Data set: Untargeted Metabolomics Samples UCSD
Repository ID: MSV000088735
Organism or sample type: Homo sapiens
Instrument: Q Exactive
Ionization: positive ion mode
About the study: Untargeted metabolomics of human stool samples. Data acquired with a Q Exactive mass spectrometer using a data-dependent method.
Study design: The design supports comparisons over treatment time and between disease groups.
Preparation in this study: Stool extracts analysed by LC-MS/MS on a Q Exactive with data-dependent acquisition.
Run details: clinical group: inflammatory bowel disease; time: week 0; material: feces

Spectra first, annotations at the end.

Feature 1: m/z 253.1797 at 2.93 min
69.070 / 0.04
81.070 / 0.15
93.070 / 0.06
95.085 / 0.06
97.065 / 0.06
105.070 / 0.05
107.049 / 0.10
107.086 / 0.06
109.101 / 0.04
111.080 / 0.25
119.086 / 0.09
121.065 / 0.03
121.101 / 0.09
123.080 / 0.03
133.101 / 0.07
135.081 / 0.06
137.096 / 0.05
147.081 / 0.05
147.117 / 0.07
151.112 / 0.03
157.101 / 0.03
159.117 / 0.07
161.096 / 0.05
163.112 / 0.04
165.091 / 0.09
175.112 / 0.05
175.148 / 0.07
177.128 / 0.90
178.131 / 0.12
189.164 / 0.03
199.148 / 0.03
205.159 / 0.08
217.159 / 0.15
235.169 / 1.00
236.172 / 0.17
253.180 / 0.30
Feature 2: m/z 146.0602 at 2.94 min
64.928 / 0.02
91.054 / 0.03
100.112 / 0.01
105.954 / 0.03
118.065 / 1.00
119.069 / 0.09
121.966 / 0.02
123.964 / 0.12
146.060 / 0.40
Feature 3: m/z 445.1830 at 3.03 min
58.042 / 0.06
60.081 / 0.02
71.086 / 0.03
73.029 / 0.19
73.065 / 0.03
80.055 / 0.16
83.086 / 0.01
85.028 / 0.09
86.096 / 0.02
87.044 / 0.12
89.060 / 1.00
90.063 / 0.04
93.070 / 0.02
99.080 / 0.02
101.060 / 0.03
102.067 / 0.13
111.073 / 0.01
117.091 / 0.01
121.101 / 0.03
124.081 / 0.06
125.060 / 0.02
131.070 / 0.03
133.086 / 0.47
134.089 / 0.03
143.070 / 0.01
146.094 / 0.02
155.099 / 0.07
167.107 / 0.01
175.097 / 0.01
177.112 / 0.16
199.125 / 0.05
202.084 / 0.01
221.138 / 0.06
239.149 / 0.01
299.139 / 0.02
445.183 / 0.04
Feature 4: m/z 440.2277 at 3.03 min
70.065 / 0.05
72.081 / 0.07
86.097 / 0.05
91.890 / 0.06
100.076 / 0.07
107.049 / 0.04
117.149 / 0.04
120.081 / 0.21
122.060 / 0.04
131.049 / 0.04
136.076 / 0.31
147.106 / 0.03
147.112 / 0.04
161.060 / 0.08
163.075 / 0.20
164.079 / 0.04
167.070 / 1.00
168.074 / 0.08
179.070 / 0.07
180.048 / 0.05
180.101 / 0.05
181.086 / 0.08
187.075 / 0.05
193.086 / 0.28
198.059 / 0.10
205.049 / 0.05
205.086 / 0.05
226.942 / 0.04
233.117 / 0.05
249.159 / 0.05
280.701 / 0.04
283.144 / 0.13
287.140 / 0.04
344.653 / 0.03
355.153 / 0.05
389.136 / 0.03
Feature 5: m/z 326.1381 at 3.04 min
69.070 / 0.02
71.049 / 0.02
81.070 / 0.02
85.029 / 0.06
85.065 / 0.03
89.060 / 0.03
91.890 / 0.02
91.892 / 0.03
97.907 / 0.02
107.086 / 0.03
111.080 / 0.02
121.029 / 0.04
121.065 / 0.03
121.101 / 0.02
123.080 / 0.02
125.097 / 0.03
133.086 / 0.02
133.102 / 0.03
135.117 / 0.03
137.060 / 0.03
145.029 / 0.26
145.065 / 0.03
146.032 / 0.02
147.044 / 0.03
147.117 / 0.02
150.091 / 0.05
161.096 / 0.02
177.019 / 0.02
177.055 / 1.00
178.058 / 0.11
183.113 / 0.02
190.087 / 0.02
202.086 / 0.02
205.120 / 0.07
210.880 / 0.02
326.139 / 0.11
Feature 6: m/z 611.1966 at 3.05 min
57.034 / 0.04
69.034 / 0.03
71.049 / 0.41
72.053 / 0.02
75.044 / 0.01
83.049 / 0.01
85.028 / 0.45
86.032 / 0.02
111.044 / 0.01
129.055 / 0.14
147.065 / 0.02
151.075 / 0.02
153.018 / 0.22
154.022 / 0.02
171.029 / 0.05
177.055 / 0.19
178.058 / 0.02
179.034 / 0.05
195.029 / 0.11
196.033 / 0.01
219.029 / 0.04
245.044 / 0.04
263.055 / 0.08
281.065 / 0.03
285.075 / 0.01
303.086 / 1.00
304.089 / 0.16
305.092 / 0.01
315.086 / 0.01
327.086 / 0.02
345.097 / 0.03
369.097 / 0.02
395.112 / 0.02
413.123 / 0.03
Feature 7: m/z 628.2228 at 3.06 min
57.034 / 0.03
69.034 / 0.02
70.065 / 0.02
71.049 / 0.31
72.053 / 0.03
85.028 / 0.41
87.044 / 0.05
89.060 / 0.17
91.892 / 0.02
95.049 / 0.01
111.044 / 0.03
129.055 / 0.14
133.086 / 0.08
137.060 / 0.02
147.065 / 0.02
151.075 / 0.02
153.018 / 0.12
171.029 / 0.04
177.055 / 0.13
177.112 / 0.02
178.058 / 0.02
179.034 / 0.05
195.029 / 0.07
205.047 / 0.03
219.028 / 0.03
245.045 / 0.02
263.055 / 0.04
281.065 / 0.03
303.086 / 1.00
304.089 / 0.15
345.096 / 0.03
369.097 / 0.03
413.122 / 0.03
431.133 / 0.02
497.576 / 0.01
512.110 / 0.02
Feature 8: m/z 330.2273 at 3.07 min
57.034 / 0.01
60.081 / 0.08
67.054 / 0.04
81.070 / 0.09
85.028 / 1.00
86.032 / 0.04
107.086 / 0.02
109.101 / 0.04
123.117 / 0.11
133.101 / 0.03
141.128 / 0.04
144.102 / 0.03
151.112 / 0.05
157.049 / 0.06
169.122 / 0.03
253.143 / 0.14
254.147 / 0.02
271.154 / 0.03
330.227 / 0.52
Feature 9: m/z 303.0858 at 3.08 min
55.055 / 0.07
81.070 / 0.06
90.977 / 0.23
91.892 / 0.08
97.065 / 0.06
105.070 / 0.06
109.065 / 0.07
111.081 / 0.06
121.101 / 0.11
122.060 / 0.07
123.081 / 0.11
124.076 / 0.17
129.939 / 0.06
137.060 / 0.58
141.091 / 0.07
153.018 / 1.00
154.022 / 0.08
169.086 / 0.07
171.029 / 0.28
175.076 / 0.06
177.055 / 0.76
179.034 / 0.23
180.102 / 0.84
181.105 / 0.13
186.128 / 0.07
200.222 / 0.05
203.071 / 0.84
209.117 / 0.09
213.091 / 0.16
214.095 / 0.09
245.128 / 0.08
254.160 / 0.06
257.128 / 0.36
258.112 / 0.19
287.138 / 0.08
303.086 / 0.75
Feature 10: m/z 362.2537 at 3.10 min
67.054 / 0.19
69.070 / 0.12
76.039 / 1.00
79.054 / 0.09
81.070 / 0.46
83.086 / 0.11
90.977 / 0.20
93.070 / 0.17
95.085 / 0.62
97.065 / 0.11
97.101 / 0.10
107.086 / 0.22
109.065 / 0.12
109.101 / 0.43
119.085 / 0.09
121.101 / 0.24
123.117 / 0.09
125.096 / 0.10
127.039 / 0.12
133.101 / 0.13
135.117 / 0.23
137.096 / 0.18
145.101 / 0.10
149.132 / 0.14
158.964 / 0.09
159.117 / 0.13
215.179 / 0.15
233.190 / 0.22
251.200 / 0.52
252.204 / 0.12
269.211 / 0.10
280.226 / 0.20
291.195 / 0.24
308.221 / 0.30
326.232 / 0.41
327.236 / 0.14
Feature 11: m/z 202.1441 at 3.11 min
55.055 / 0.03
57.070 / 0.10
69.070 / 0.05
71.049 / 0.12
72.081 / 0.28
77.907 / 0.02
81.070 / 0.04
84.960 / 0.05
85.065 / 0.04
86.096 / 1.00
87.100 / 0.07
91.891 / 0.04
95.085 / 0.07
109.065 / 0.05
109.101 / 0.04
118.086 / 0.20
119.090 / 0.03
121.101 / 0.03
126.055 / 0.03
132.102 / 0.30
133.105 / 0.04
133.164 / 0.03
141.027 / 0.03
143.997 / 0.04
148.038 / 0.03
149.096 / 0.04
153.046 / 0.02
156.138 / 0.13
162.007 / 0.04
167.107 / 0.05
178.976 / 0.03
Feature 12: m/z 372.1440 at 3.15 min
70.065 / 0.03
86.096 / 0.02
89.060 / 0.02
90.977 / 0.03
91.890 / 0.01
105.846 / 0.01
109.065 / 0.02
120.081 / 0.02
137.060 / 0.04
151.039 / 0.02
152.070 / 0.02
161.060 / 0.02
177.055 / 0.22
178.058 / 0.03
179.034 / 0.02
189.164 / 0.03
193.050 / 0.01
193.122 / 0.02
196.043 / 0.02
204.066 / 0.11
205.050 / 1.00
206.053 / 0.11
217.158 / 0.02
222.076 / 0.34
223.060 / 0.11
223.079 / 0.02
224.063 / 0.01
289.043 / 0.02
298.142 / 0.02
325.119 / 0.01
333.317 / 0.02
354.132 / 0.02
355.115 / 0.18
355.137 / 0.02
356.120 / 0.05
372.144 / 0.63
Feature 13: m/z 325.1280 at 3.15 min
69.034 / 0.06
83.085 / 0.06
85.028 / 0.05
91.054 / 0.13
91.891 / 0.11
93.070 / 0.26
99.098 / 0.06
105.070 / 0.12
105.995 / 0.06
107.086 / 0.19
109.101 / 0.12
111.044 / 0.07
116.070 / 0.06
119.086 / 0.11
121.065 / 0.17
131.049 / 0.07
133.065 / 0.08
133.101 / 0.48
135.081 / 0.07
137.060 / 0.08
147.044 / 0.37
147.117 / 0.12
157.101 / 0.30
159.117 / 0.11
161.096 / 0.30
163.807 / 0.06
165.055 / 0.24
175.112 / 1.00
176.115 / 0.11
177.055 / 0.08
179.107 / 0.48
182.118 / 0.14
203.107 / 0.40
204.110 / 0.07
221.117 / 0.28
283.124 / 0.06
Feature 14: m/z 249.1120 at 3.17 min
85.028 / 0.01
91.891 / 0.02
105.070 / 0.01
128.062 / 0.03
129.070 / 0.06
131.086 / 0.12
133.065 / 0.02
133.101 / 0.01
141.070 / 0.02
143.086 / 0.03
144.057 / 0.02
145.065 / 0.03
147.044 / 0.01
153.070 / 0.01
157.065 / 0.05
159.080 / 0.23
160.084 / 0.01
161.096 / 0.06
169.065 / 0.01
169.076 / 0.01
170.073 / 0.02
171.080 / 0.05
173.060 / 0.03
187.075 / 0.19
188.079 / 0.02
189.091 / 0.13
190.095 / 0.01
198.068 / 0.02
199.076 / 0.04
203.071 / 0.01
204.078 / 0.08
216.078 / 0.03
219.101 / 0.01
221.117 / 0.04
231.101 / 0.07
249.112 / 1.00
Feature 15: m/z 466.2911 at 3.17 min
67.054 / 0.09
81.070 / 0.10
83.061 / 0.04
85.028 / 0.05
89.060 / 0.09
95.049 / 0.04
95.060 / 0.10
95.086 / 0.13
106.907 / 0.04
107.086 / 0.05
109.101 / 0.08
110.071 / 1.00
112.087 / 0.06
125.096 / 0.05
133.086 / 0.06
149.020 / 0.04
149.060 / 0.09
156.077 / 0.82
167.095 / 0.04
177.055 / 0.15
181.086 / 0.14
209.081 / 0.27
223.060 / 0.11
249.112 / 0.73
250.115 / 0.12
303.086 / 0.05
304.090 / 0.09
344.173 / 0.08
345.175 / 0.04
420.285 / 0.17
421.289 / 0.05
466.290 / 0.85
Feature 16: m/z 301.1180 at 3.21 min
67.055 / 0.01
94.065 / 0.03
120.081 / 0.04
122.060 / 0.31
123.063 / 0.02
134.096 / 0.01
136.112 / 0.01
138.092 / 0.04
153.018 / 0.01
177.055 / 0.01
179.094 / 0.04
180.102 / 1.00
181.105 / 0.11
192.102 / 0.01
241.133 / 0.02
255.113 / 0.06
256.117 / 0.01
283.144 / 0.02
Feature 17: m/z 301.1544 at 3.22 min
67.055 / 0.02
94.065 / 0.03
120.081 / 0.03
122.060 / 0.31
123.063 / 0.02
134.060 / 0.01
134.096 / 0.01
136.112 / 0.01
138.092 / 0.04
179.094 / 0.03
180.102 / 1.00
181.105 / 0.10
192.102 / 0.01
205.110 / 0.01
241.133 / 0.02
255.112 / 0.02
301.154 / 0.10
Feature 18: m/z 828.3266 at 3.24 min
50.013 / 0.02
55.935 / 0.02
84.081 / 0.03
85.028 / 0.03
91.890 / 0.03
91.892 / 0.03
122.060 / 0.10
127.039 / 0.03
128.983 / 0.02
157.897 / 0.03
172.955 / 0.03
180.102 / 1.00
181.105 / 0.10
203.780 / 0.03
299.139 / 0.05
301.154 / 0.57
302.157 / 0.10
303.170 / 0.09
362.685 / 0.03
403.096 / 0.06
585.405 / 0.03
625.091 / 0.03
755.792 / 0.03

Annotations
1 (253.1797): Likely formula C15H24O3 ([M+H]+, ion C15H25O3+).
Assigned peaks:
253.180: precursor
235.169: C15H23O2+ loss of H2O
217.159: C15H21O+ loss of 2 H2O
205.159: C14H21O+ loss of CH4O2
177.128: C12H17O+ loss of C3H8O2
175.148: C13H19+ loss of C2H6O3
175.112: C12H15O+ loss of C3H10O2
165.091: C10H13O2+ loss of C5H12O
159.117: C12H15+ loss of C3H10O3
147.117: C11H15+
137.096: C9H13O+
135.081: C9H11O+
133.101: C10H13+
121.101: C9H13+
119.086: C9H11+
111.080: C7H11O+
107.086: C8H11+
107.049: C7H7O+
105.070: C8H9+
97.065: C6H9O+
95.085: C7H11+
93.070: C7H9+
81.070: C6H9+
2 (146.0602): Composition C9H8NO+; not identified further.
Assigned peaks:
146.060: precursor
118.065: C8H8N+ loss of CO
3 (445.1830): Likely formula C22H30O8 ([M+Na]+, ion C22H30NaO8+). Another ion of the same compound would help confirm this.
Assigned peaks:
445.183: precursor
221.138: C10H21O5+
177.112: C8H17O4+
133.086: C6H13O3+
89.060: C4H9O2+
87.044: C4H7O2+
85.028: C4H5O2+
73.029: C3H5O2+
4 (440.2277): Composition C22H34NO8+; not identified further.
Assigned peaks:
233.117: C14H17O3+
205.086: C12H13O3+
205.049: C11H9O4+
193.086: C11H13O3+
187.075: C12H11O2+
181.086: C10H13O3+
180.101: C10H14NO2+
179.070: C10H11O3+
167.070: C9H11O3+
163.075: C10H11O2+
161.060: C10H9O2+
131.049: C9H7O+
5 (326.1381): Composition C19H20NO4+; not identified further.
Assigned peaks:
326.139: precursor
177.055: C10H9O3+
150.091: C9H12NO+
145.029: C9H5O2+
85.029: C4H5O2+
6 (611.1966): C28H34O15, seen as [M+H]+. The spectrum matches Hesperidin, COc1ccc(C2CC(=O)c3c(O)cc(OC4OC(COC5OC(C)C(O)C(O)C5O)C(O)C(O)C4O)cc3O2)cc1O (MSI level 2). Ambiguous: Neohesperidin (COc1ccc(C2CC(=O)c3c(O)cc(OC4OC(CO)C(O)C(O)C4OC4OC(C)C(O)C(O)C4O)cc3O2)cc1O) fits too. Class: Phenylpropanoids and polyketides > Flavonoids.
Assigned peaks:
413.123: C22H21O8+
369.097: C20H17O7+
345.097: C18H17O7+
327.086: C18H15O6+
315.086: C17H15O6+
303.086: C16H15O6+
285.075: C16H13O5+
281.065: C13H13O7+
263.055: C13H11O6+
245.044: C13H9O5+
219.029: C11H7O5+
195.029: C9H7O5+
179.034: C9H7O4+
177.055: C10H9O3+
153.018: C7H5O4+
151.075: C9H11O2+
147.065: C6H11O4+
129.055: C6H9O3+
111.044: C6H7O2+
85.028: C4H5O2+
75.044: C3H7O2+
71.049: C4H7O+
69.034: C4H5O+
57.034: C3H5O+
7 (628.2228): C28H34O15, [M+NH4]+: Hesperidin or an isomer (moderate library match). COc1ccc(C2CC(=O)c3c(O)cc(OC4OC(COC5OC(C)C(O)C(O)C5O)C(O)C(O)C4O)cc3O2)cc1O. Class: Flavonoids.
Assigned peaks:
431.133: C22H23O9+
345.096: C18H17O7+
303.086: C16H15O6+
281.065: C13H13O7+
263.055: C13H11O6+
245.045: C13H9O5+
219.028: C11H7O5+
195.029: C9H7O5+
179.034: C9H7O4+
177.055: C10H9O3+
171.029: C7H7O5+
153.018: C7H5O4+
151.075: C9H11O2+
147.065: C6H11O4+
137.060: C8H9O2+
129.055: C6H9O3+
111.044: C6H7O2+
85.028: C4H5O2+
71.049: C4H7O+
69.034: C4H5O+
57.034: C3H5O+
8 (330.2273): acylcarnitine; CAR 10:1;O; C17H31NO5; [M+H]+.
Assigned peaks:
330.227: precursor
253.143: C14H21O4+ loss of C3H11NO
157.049: C7H9O4+
151.112: C10H15O+
141.128: C9H17O+
123.117: C9H15+
109.101: C8H13+
85.028: C4H5O2+
81.070: C6H9+
67.054: C5H7+
60.081: C3H10N+
9 (303.0858): Composition C16H15O6+; not identified further.
Assigned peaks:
303.086: precursor
213.091: C14H13O2+ loss of C2H2O4
203.071: C12H11O3+
179.034: C9H7O4+
177.055: C10H9O3+
175.076: C11H11O2+
171.029: C7H7O5+
153.018: C7H5O4+
137.060: C8H9O2+
123.081: C8H11O+
109.065: C7H9O+
105.070: C8H9+
97.065: C6H9O+
81.070: C6H9+
55.055: C4H7+
10 (362.2537): Likely formula C18H35NO6 ([M+H]+, ion C18H36NO6+).
Assigned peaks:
326.232: C18H32NO4+ loss of 2 H2O
308.221: C18H30NO3+ loss of 3 H2O
291.195: C18H27O3+ loss of H9NO3
280.226: C17H30NO2+ loss of CH6O4
269.211: C16H29O3+ loss of C2H7NO3
251.200: C16H27O2+
233.190: C16H25O+
215.179: C16H23+
159.117: C12H15+
149.132: C11H17+
145.101: C11H13+
137.096: C9H13O+
135.117: C10H15+
133.101: C10H13+
127.039: C6H7O3+
125.096: C8H13O+
123.117: C9H15+
121.101: C9H13+
119.085: C9H11+
109.101: C8H13+
109.065: C7H9O+
107.086: C8H11+
97.101: C7H13+
97.065: C6H9O+
95.085: C7H11+
93.070: C7H9+
83.086: C6H11+
81.070: C6H9+
79.054: C6H7+
76.039: C2H6NO2+
69.070: C5H9+
67.054: C5H7+
Structure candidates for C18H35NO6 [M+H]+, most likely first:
16% O=C(O)CNC(=O)CCCCCCCC(O)C(O)CCCCCCO (in silico)
84% other
11 (202.1441): Likely formula C10H19NO3 ([M+H]+, ion C10H20NO3+). Likely class: Carboxylic acids and derivatives.
Assigned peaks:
167.107: C10H15O2+ loss of H2O + NH3
156.138: C9H18NO+ loss of CH2O2
132.102: C6H14NO2+ loss of C4H6O
118.086: C5H12NO2+ loss of C5H8O
109.101: C8H13+ loss of C2H7NO3
109.065: C7H9O+ loss of C3H11NO2
95.085: C7H11+
86.096: C5H12N+
85.065: C5H9O+
72.081: C4H10N+
71.049: C4H7O+
69.070: C5H9+
57.070: C4H9+
12 (372.1440): Composition C20H22NO6+; not identified further.
Assigned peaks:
372.144: precursor
223.060: C11H11O5+
222.076: C11H12NO4+
205.050: C11H9O4+
204.066: C11H10NO3+
177.055: C10H9O3+
13 (325.1280): Likely formula C16H20O7 ([M+H]+, ion C16H21O7+).
Assigned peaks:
221.117: C13H17O3+
203.107: C13H15O2+
179.107: C11H15O2+
177.055: C10H9O3+
175.112: C12H15O+
165.055: C9H9O3+
161.096: C11H13O+
159.117: C12H15+
157.101: C12H13+
147.117: C11H15+
147.044: C9H7O2+
137.060: C8H9O2+
135.081: C9H11O+
133.101: C10H13+
133.065: C9H9O+
131.049: C9H7O+
121.065: C8H9O+
119.086: C9H11+
111.044: C6H7O2+
109.101: C8H13+
107.086: C8H11+
105.070: C8H9+
93.070: C7H9+
91.054: C7H7+
85.028: C4H5O2+
83.085: C6H11+
69.034: C4H5O+
14 (249.1120): Composition C14H17O4+; not identified further.
Assigned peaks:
249.112: precursor
231.101: C14H15O3+ loss of H2O
221.117: C13H17O3+ loss of CO
219.101: C13H15O3+ loss of CH2O
216.078: C13H12O3+•
204.078: C12H12O3+•
203.071: C12H11O3+ loss of C2H6O
199.076: C13H11O2+ loss of CH6O2
189.091: C12H13O2+ loss of C2H4O2
187.075: C12H11O2+ loss of C2H6O2
173.060: C11H9O2+ loss of C3H8O2
171.080: C12H11O+ loss of C2H6O3
169.065: C12H9O+ loss of C2H8O3
161.096: C11H13O+ loss of C3H4O3
159.080: C11H11O+ loss of C3H6O3
157.065: C11H9O+ loss of C3H8O3
153.070: C12H9+ loss of C2H8O4
147.044: C9H7O2+
145.065: C10H9O+
143.086: C11H11+
141.070: C11H9+
133.101: C10H13+
133.065: C9H9O+
131.086: C10H11+
129.070: C10H9+
128.062: C10H8+•
105.070: C8H9+
85.028: C4H5O2+
15 (466.2911): Best ion formula, uncertain: C24H40N3O6+.
Assigned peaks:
466.290: precursor
420.285: C23H38N3O4+ loss of CH2O2
249.112: C14H17O4+
223.060: C11H11O5+
209.081: C11H13O4+
181.086: C10H13O3+
177.055: C10H9O3+
156.077: C6H10N3O2+
149.060: C9H9O2+
125.096: C8H13O+
112.087: C5H10N3+
110.071: C5H8N3+
109.101: C8H13+
107.086: C8H11+
95.086: C7H11+
95.060: C5H7N2+
85.028: C4H5O2+
81.070: C6H9+
67.054: C5H7+
16 (301.1180): Best ion formula, uncertain: C16H17N2O4+.
Assigned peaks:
255.113: C15H15N2O2+ loss of CH2O2
180.102: C10H14NO2+
122.060: C7H8NO+
17 (301.1544): Composition C17H21N2O3+; not identified further. May be an in-source fragment of 18.
Assigned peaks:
301.154: precursor
180.102: C10H14NO2+
138.092: C8H12NO+
122.060: C7H8NO+
18 (828.3266): Not annotated.
